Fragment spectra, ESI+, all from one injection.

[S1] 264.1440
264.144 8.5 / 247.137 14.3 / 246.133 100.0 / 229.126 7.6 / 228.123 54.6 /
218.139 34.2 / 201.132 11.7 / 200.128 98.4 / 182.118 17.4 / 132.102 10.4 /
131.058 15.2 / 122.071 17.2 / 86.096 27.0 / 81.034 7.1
Assigned ions: 246.133 C11H20NO5+, 228.123 C11H18NO4+, 218.139 C10H20NO4+, 200.128 C10H18NO3+. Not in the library, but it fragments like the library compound (CC(C)CC(NC(C=O)C(O)C(O)C(O)CO)C(=O)O) offset by -30.0106 = -CH2O. Likely C11H21NO6, observed as [M+H]+. The link is tentative. It comes off at 23 s.

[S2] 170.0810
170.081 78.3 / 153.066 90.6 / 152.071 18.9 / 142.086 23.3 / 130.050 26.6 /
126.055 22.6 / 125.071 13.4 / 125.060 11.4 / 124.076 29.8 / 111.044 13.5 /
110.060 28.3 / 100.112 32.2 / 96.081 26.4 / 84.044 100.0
Peaks explained: 130.050 C5H8NO3+, 124.076 C7H10NO+, 110.060 C6H8NO+, 84.044 C4H6NO+. Ion formula C8H12NO3+; adduct and structure open. It comes off at 23 s.

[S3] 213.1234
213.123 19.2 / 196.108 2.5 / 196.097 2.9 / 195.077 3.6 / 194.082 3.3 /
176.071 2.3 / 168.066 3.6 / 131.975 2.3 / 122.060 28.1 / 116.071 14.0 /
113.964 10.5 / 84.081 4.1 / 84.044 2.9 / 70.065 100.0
Fragment formulas: 122.060 C7H8NO+, 116.071 C5H10NO2+, 70.065 C4H8N+. Ion formula C10H17N2O3+; adduct and structure open. Class: Carboxylic acids and derivatives. It comes off at 23 s.

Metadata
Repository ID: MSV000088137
